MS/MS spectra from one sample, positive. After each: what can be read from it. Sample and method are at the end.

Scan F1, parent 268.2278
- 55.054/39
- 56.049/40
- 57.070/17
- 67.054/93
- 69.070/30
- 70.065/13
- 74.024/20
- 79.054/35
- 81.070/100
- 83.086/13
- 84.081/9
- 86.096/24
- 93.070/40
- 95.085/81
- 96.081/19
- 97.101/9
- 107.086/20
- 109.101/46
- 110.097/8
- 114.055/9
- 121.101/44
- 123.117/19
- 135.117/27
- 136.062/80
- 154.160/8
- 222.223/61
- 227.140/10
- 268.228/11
Ion formula C16H30NO2+; adduct and structure open. tR 488 s.
Peaks:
  55.054: C4H7+
  56.049: C3H6N+
  57.070: C4H9+
  67.054: C5H7+
  69.070: C5H9+
  70.065: C4H8N+
  74.024: C2H4NO2+
  79.054: C6H7+
  81.070: C6H9+
  83.086: C6H11+
  84.081: C5H10N+
  86.096: C5H12N+
  93.070: C7H9+
  95.085: C7H11+
  96.081: C6H10N+
  97.101: C7H13+
  107.086: C8H11+
  109.101: C8H13+
  110.097: C7H12N+
  114.055: C5H8NO2+
  121.101: C9H13+
  123.117: C9H15+
  135.117: C10H15+
  154.160: C10H20N+
  222.223: C15H28N+
  268.228: C16H30NO2+ (precursor)

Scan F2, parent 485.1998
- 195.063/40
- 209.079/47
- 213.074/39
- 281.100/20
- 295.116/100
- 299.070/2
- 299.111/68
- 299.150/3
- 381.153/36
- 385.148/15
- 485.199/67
Likely formula C21H34O11 ([M+Na]+, ion C21H34NaO11+). Likely class: Carboxylic acids and derivatives. tR 489 s.
Peaks:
  195.063: C8H12NaO4+
  209.079: C9H14NaO4+
  213.074: C8H14NaO5+
  281.100: C12H18NaO6+
  295.116: C13H20NaO6+
  299.111: C12H20NaO7+
  381.153: C17H26NaO8+
  485.199: C21H34NaO11+ (precursor)
Ranked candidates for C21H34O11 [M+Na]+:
  COC(=O)CC(C)OC(=O)CC(C)OC(=O)CC(C)OC(=O)CC(C)OC(=O)CC(C)O (in silico) (0.23)
  other (0.77)

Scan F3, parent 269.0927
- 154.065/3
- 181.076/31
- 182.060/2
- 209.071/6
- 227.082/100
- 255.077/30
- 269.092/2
Likely formula C15H12N2O3 ([M+H]+, ion C15H13N2O3+). Likely class: Harmala alkaloids. tR 511 s.
Peaks:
  181.076: C12H9N2+
  209.071: C13H9N2O+
  227.082: C13H11N2O2+
  255.077: C14H11N2O3+
  269.092: C15H13N2O3+ (precursor)
Ranked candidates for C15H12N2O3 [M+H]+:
  COC(=O)c1cc2c([nH]c3ccccc32)c(C(C)=O)n1 (0.25)
  COC(=O)c1cc2c([nH]c3ccccc32)c(C=CO)n1 (in silico) (0.05)
  COC(=O)c1nc(C=O)c2[nH]c3ccccc3c2c1C (0.05)
  other (0.65)

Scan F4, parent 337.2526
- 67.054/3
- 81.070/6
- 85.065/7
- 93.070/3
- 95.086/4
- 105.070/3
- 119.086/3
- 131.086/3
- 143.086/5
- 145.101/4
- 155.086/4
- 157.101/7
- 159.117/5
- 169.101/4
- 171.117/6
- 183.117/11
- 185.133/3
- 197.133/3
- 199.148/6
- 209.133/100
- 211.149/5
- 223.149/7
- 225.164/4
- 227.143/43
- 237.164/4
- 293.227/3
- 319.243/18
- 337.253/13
Best ion formula, uncertain: C24H33O+. May be an in-source fragment. tR 509 s.
Peaks:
  81.070: C6H9+
  85.065: C5H9O+
  95.086: C7H11+
  143.086: C11H11+
  155.086: C12H11+
  157.101: C12H13+
  159.117: C12H15+
  171.117: C13H15+
  183.117: C14H15+
  199.148: C15H19+
  209.133: C16H17+
  211.149: C16H19+
  223.149: C17H19+
  225.164: C17H21+
  227.143: C16H19O+
  237.164: C18H21+
  319.243: C24H31+
  337.253: C24H33O+ (precursor)

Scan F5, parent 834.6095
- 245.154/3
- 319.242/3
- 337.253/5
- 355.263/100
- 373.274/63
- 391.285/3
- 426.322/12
Ion formula C48H84NO10+; adduct and structure open. tR 508 s.
Peaks:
  337.253: C24H33O+
  355.263: C24H35O2+
  373.274: C24H37O3+
  426.322: C24H44NO5+

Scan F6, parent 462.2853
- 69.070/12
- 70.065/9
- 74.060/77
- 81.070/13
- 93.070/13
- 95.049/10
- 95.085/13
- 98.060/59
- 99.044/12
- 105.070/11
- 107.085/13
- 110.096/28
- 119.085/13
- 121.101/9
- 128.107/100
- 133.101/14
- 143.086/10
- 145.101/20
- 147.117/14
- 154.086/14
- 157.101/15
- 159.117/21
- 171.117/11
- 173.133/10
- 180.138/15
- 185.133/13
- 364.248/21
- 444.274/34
Ion formula C26H40NO6+; adduct and structure open. tR 509 s.
Peaks:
  69.070: C5H9+
  70.065: C4H8N+
  74.060: C3H8NO+
  81.070: C6H9+
  93.070: C7H9+
  95.049: C6H7O+
  95.085: C7H11+
  98.060: C5H8NO+
  99.044: C5H7O2+
  105.070: C8H9+
  107.085: C8H11+
  110.096: C7H12N+
  119.085: C9H11+
  121.101: C9H13+
  128.107: C7H14NO+
  133.101: C10H13+
  143.086: C11H11+
  145.101: C11H13+
  147.117: C11H15+
  154.086: C8H12NO2+
  157.101: C12H13+
  159.117: C12H15+
  171.117: C13H15+
  173.133: C13H17+
  180.138: C11H18NO+
  185.133: C14H17+
  364.248: C21H34NO4+
  444.274: C26H38NO5+

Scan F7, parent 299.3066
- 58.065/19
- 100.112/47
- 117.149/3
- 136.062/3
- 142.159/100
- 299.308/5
Ion formula C18H39N2O+; adduct and structure open. tR 492 s.
Peaks:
  58.065: C3H8N+
  100.112: C6H14N+
  142.159: C9H20N+
  299.308: C18H39N2O+ (precursor)

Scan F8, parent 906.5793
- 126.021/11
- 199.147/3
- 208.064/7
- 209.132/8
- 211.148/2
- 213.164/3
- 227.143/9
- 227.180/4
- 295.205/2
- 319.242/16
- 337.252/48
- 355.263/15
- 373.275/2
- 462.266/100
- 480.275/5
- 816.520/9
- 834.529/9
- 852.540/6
Likely formula C50H83NO11S ([M+H]+, ion C50H84NO11S+). Likely class: Steroids and steroid derivatives. tR 510 s.
Peaks:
  126.021: C2H8NO3S+
  208.064: C7H14NO4S+
  209.132: C16H17+
  227.143: C16H19O+
  319.242: C24H31+
  337.252: C24H33O+
  355.263: C24H35O2+
  462.266: C26H40NO4S+
  480.275: C29H38NO5+
Ranked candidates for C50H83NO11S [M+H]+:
  CC(CCC(=O)OC1CCC2(C)C(C1)CC(O)C1C2CC(O)C2(C)C(C(C)CCC(=O)NCCS(=O)(=O)O)CCC12)C1CCC2C3C(O)CC4CC(O)CCC4(C)C3CC(O)C12C (0.48)
  CC(CCC(=O)NCCS(=O)(=O)OC1CCC2(C)C(C1)CC(O)C1C2CC(O)C2(C)C(C(C)CCC(=O)O)CCC12)C1CCC2C3C(O)CC4CC(O)CCC4(C)C3CC(O)C12C (0.06)
  other (0.46)

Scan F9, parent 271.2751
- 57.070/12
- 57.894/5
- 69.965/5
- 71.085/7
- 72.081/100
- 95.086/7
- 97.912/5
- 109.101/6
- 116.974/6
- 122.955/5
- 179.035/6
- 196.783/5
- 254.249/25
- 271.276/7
Likely formula C16H34N2O ([M+H]+, ion C16H35N2O+). Likely class: Fatty Acyls. tR 492 s.
Peaks:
  57.070: C4H9+
  71.085: C5H11+
  72.081: C4H10N+
  95.086: C7H11+
  109.101: C8H13+
  254.249: C16H32NO+
  271.276: C16H35N2O+ (precursor)
Ranked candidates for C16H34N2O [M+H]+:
  putrescine-C12:0, CCCCCCCCCCCC(=O)NCCCCN (0.30)
  other (0.70)

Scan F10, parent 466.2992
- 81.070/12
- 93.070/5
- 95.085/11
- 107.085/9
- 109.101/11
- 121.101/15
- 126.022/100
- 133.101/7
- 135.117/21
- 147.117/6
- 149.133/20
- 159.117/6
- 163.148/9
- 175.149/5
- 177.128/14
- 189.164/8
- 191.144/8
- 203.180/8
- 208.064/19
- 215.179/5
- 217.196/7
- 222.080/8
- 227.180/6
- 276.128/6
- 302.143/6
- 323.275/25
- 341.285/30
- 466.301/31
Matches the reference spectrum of Taurolithocholic acid. Formula C26H45NO5S, ion [M+H-H2O]+, structure CC(CCC(=O)NCCS(=O)(=O)O)C1CCC2C3CCC4CC(O)CCC4(C)C3CCC12C. tR 497 s.
Peaks:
  81.070: C6H9+
  93.070: C7H9+
  95.085: C7H11+
  107.085: C8H11+
  109.101: C8H13+
  121.101: C9H13+
  126.022: C2H8NO3S+
  133.101: C10H13+
  135.117: C10H15+
  147.117: C11H15+
  149.133: C11H17+
  159.117: C12H15+
  163.148: C12H19+
  175.149: C13H19+
  177.128: C12H17O+
  189.164: C14H21+
  191.144: C13H19O+
  203.180: C15H23+
  208.064: C7H14NO4S+
  217.196: C16H25+
  222.080: C8H16NO4S+
  227.180: C17H23+
  323.275: C24H35+
  341.285: C24H37O+
  466.301: C26H44NO4S+ (precursor)

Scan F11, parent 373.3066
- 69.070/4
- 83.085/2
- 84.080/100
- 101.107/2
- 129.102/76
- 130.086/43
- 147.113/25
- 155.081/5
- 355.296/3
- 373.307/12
Likely formula C20H40N2O4 ([M+H]+, ion C20H41N2O4+). tR 493 s.
Peaks:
  84.080: C5H10N+
  129.102: C6H13N2O+
  130.086: C6H12NO2+
  147.113: C6H15N2O2+
  155.081: C7H11N2O2+
  373.307: C20H41N2O4+ (precursor)
Ranked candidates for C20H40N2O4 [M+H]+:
  3-hydroxytetradecanoyl lysine, CCCCCCCCCCCC(O)CC(=O)NC(CCCCN)C(=O)O (in silico) (0.12)
  other (0.88)

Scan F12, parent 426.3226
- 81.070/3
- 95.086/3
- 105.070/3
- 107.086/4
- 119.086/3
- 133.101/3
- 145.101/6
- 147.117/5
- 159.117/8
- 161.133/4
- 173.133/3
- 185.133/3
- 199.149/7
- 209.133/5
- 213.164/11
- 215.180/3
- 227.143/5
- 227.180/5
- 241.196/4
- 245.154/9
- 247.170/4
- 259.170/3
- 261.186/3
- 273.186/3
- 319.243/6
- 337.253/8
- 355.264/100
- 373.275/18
Neutral formula C24H40O5 ([M+NH4]+); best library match cholic acid, SMILES CC(CCC(=O)O)C1CCC2C3C(O)CC4CC(O)CCC4(C)C3CC(O)C12C. (Lipids and lipid-like molecules / Steroids and steroid derivatives). tR 508 s.
Peaks:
  81.070: C6H9+
  95.086: C7H11+
  105.070: C8H9+
  107.086: C8H11+
  119.086: C9H11+
  133.101: C10H13+
  145.101: C11H13+
  147.117: C11H15+
  159.117: C12H15+
  161.133: C12H17+
  173.133: C13H17+
  185.133: C14H17+
  199.149: C15H19+
  209.133: C16H17+
  213.164: C16H21+
  215.180: C16H23+
  227.143: C16H19O+
  227.180: C17H23+
  337.253: C24H33O+
  355.264: C24H35O2+
  373.275: C24H37O3+

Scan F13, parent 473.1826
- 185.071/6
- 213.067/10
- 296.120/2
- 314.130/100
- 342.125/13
Likely formula C26H24N4O5 ([M+H]+, ion C26H25N4O5+). tR 497 s.
Peaks:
  185.071: C11H9N2O+
  213.067: C12H9N2O2+
  314.130: C22H18O2+•
  342.125: C23H18O3+•
Ranked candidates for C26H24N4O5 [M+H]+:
  O=C(NC(Cc1ccccc1)C(=O)N1CC(O)CC1C(=O)O)c1cc2c(cn1)[nH]c1ccccc12 (in silico) (0.11)
  other (0.89)

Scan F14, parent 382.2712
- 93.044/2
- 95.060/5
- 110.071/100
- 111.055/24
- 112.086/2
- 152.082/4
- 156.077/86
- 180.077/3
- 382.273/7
Likely formula C20H35N3O4 ([M+H]+, ion C20H36N3O4+). Likely class: Carboxylic acids and derivatives. tR 496 s.
Peaks:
  95.060: C5H7N2+
  110.071: C5H8N3+
  111.055: C5H7N2O+
  156.077: C6H10N3O2+
  382.273: C20H36N3O4+ (precursor)

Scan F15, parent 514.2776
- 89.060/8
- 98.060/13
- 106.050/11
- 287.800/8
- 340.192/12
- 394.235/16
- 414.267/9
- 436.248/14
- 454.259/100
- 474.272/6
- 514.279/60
Likely formula C27H41NO7 ([M+Na]+, ion C27H41NNaO7+). tR 507 s.
Peaks:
  98.060: C5H8NO+
  106.050: C3H8NO3+
  340.192: C21H26NO3+
  394.235: C23H33NNaO3+
  436.248: C27H34NO4+
  454.259: C27H36NO5+
  514.279: C27H41NNaO7+ (precursor)
Ranked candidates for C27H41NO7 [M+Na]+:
  CC(=O)OC(C)C=CC(=O)NC1CC(C)C(CC=C(C)C=CC2CC3(CO3)CC(C)(O)O2)OC1C (0.34)
  CC(=O)OC(C)C=CC(=O)NC1CC(C)C(CC=C(C)C=CC2OC(C)CC3(CO3)C2O)OC1C (0.13)
  CC(=O)OCC=CC(=O)NC1CC(C)C(CC=C(C)C=CC2OC(C)(C)CC3(CO3)C2O)OC1C (0.06)
  CC(=O)OC(C)C=CC(=O)NC1CC(C)C(CC=C(C)C=CC2OCCC3(OC3C)C2O)OC1C (0.05)
  CC(=O)OC(C)C=CC(=O)NC1CCC(CC=C(C)C=CC2OC(C)(C)CC3(CO3)C2O)OC1C (0.05)
  other (0.37)

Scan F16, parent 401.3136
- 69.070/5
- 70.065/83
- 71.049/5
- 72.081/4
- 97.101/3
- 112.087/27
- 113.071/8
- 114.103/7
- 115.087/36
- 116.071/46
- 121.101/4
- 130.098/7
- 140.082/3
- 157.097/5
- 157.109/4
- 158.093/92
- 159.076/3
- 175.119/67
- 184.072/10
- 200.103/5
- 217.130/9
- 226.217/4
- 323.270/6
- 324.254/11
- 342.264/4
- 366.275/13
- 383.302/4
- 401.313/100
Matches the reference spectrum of 3-hydroxytetradecanoyl arginine. Formula C20H40N4O4, ion [M+H]+, structure NC(=N)NCCCC(NC(=O)CC(O)CCCCCCCCCCC)C(=O)O. Branching and double-bond position are not determined by this spectrum. tR 501 s.
Peaks:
  69.070: C5H9+
  70.065: C4H8N+
  71.049: C4H7O+
  72.081: C4H10N+
  97.101: C7H13+
  112.087: C5H10N3+
  113.071: C5H9N2O+
  114.103: C5H12N3+
  115.087: C5H11N2O+
  116.071: C5H10NO2+
  130.098: C5H12N3O+
  157.097: C7H13N2O2+
  157.109: C6H13N4O+
  158.093: C6H12N3O2+
  159.076: C6H11N2O3+
  175.119: C6H15N4O2+
  184.072: C7H10N3O3+
  200.103: C8H14N3O3+
  217.130: C8H17N4O3+
  226.217: C14H28NO+
  323.270: C19H35N2O2+
  324.254: C19H34NO3+
  342.264: C19H36NO4+
  366.275: C20H36N3O3+
  383.302: C20H39N4O3+
  401.313: C20H41N4O4+ (precursor)

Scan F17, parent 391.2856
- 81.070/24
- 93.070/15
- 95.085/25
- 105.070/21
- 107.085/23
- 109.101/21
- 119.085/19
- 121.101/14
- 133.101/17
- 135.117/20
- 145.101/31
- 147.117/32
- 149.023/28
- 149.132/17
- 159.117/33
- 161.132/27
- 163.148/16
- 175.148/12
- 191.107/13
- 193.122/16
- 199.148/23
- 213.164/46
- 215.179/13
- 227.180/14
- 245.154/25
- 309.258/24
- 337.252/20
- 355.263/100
Likely formula C24H38O4 ([M+H]+, ion C24H39O4+). Likely class: Steroids and steroid derivatives. tR 509 s.
Peaks:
  81.070: C6H9+
  93.070: C7H9+
  95.085: C7H11+
  105.070: C8H9+
  107.085: C8H11+
  109.101: C8H13+
  119.085: C9H11+
  121.101: C9H13+
  133.101: C10H13+
  135.117: C10H15+
  145.101: C11H13+
  147.117: C11H15+
  149.023: C8H5O3+
  149.132: C11H17+
  159.117: C12H15+
  161.132: C12H17+
  163.148: C12H19+
  175.148: C13H19+
  191.107: C12H15O2+
  193.122: C12H17O2+
  199.148: C15H19+
  213.164: C16H21+
  215.179: C16H23+
  227.180: C17H23+
  245.154: C16H21O2+
  309.258: C23H33+
  337.252: C24H33O+
  355.263: C24H35O2+
Ranked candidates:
  CC(CCC(=O)O)C1CCC2C3CC(=O)C4CC(O)CCC4(C)C3CCC12C as [M+H]+ (0.16)
  3beta,7beta-Dihydroxychol-5-en-24-oic Acid, CC(CCC(=O)O)C1CCC2C3C(O)C=C4CC(O)CCC4(C)C3CCC12C as [M+H]+ (0.06)
  Muricholic acid, CC(CCC(=O)O)C1CCC2C3C(O)C(O)C4CC(O)CCC4(C)C3CCC12C as [M+H-H2O]+ (0.04)
  12alpha-hydroxy-3-oxo-5beta-cholan-24-oate, CC(CCC(=O)O)C1CCC2C3CCC4CC(=O)CCC4(C)C3CC(O)C12C as [M+H]+ (0.04)
  other (0.70)

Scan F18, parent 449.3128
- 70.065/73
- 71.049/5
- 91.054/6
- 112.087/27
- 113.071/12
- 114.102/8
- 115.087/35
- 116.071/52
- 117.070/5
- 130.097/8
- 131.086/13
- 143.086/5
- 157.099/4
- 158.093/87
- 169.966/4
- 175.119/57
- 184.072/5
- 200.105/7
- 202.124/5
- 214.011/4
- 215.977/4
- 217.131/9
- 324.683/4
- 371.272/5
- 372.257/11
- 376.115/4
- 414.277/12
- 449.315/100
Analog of 3-hydroxylauroyl arginine (CCCCCCCCCC(O)CC(=O)NC(=N)NCCCC(N)C(=O)O); mass difference +76.0313, +C6H4. (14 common, 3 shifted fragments) Ion C24H41N4O4+, neutral C24H40N4O4. The link is tentative. tR 500 s.
Peaks:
  70.065: C4H8N+
  71.049: C4H7O+
  112.087: C5H10N3+
  113.071: C5H9N2O+
  114.102: C5H12N3+
  115.087: C5H11N2O+
  116.071: C5H10NO2+
  130.097: C5H12N3O+
  158.093: C6H12N3O2+
  175.119: C6H15N4O2+
  184.072: C7H10N3O3+
  414.277: C24H36N3O3+
  449.315: C24H41N4O4+ (precursor)

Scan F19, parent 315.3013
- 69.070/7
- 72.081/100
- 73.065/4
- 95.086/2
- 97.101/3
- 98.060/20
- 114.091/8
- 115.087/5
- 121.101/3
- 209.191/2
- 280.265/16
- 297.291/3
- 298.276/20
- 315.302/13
Level 3: related to the [M+H]+ ion of 3-hydroxylauroyl putrescine, CCCCCCCCCC(O)CC(=O)NCCCCN, with +C2H4 (+28.0313 Da). 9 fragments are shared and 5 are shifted. Ion C18H39N2O2+, neutral C18H38N2O2. Suggests C2H4 more (chain two carbons longer, or two methyls). Treat the relationship as a lead only. tR 501 s.
Peaks:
  69.070: C5H9+
  72.081: C4H10N+
  73.065: C4H9O+
  95.086: C7H11+
  97.101: C7H13+
  98.060: C5H8NO+
  114.091: C6H12NO+
  115.087: C5H11N2O+
  121.101: C9H13+
  280.265: C18H34NO+
  297.291: C18H37N2O+
  315.302: C18H39N2O2+ (precursor)

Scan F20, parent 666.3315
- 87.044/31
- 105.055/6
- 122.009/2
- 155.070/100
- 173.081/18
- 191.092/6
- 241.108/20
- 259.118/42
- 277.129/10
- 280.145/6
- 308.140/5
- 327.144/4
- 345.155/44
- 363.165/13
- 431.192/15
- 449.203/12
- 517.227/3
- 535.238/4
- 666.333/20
Likely formula C30H48O15 ([M+NH4]+, ion C30H52NO15+). Likely class: Carboxylic acids and derivatives. tR 500 s.
Peaks:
  87.044: C4H7O2+
  105.055: C4H9O3+
  155.070: C8H11O3+
  173.081: C8H13O4+
  191.092: C8H15O5+
  241.108: C12H17O5+
  259.118: C12H19O6+
  277.129: C12H21O7+
  345.155: C16H25O8+
  363.165: C16H27O9+
  431.192: C20H31O10+
  449.203: C20H33O11+
  535.238: C24H39O13+
  666.333: C30H52NO15+ (precursor)
Ranked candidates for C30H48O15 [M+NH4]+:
  CCOC(=O)CC(C)OC(=O)CC(C)OC(=O)CC(C)OC(=O)CC(C)OC(=O)CC(C)OC(=O)CC(C)OC(=O)CC(C)O (in silico) (0.14)
  other (0.86)

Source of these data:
Organism or sample type: Burkholderia
MS platform: Orbitrap ID-X
Extract: methanol pellet extraction
Medium: 2S4G
Method: Orbitrap ID-X LC-MS/MS
Dataset: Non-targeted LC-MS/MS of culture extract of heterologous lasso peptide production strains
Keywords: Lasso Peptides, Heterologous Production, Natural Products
